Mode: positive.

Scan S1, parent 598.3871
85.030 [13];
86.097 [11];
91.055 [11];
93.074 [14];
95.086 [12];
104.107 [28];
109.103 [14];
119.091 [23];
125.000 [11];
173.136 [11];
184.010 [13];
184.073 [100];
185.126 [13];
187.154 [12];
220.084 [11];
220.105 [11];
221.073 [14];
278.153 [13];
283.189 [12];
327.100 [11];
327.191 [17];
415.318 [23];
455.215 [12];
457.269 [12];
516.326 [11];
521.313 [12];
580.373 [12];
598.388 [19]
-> Lipid: LPC 24:5 (C32H56NO7P, [M+H]+). The chain is known only by its carbons and double bonds. It comes off at 6.9 min.
Peaks: m/z 598.388 C32H57NO7P+ (precursor); m/z 580.373 C32H55NO6P+; m/z 516.326 C30H47NO4P+; m/z 457.269 C24H42O6P+; m/z 415.318 C27H43O3+; m/z 327.191 C14H32O6P+; m/z 283.189 C16H27O4+; m/z 184.073 C5H15NO4P+; m/z 125.000 C2H6O4P+; m/z 104.107 C5H14NO+; m/z 95.086 C7H11+; m/z 91.055 C7H7+; m/z 86.097 C5H12N+; m/z 85.030 C4H5O2+

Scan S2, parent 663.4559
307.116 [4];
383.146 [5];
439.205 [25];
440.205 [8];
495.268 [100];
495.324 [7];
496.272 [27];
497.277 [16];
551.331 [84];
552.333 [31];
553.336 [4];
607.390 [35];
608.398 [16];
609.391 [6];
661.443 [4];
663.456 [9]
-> C42H63O4P, [M+H]+: Tris(2,4-di-tert-butylphenyl)phosphate or an isomer (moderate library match). CC(C)(C)c1ccc(OP(=O)(Oc2ccc(C(C)(C)C)cc2C(C)(C)C)Oc2ccc(C(C)(C)C)cc2C(C)(C)C)c(C(C)(C)C)c1. Compound class: Organic acids and derivatives / Organic phosphoric acids and derivatives. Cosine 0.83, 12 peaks. It comes off at 11.1 min.
Peaks: m/z 663.456 C42H64O4P+ (precursor); m/z 607.390 C38H56O4P+; m/z 551.331 C34H48O4P+; m/z 495.268 C30H40O4P+; m/z 439.205 C26H32O4P+

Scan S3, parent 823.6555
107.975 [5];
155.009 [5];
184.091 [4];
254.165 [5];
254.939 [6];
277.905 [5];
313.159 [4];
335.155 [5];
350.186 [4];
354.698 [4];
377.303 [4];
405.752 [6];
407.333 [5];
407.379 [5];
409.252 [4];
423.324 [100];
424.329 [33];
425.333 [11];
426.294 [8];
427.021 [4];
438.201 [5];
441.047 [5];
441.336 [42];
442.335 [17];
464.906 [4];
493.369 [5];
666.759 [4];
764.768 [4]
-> Composition C54H88NaO4+; not identified further. Confidence 0.93. It comes off at 8.8 min.
Peaks: m/z 407.333 C29H43O+

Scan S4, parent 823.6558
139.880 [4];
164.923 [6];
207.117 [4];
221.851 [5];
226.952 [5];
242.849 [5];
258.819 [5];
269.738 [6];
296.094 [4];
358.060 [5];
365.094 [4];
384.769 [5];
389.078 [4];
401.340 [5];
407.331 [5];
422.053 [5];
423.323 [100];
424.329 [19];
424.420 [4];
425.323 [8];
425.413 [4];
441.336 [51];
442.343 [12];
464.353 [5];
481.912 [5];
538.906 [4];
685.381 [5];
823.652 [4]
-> Composition C54H88NaO4+; not identified further. Confidence 0.91. It comes off at 8.7 min.
Peaks: m/z 823.652 C54H88NaO4+ (precursor); m/z 425.323 C32H41+; m/z 207.117 C16H15+

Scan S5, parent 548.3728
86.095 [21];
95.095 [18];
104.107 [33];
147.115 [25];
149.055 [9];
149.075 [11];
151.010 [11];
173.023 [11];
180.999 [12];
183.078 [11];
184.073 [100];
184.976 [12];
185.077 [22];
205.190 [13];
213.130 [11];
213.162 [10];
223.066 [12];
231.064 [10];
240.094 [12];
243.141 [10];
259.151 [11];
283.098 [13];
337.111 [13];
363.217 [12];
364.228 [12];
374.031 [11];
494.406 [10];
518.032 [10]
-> LPC 20:2, C28H54NO7P, [M+H]+; lysophosphatidylcholine by its class-specific fragments. Double-bond position and branching are not determined. It comes off at 6.8 min.
Peaks: m/z 184.073 C5H15NO4P+; m/z 183.078 C6H16O4P+; m/z 104.107 C5H14NO+

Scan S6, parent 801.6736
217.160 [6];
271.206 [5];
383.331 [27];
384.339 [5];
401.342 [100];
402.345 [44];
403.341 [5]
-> Composition C54H89O4+; not identified further. Class: Steroids and steroid derivatives. Confidence 0.97. It comes off at 8.8 min.
Peaks: m/z 401.342 C27H45O2+; m/z 383.331 C27H43O+; m/z 271.206 C19H27O+; m/z 217.160 C15H21O+

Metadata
Sample origin: Porites
MS platform: maXis
Study design: Coral (Porites) samples were collected to allow 3D visualization of the coral metabolome.
Material: coral tissue
Title: 3D Coral Metabolomics
Keywords: coral
Repository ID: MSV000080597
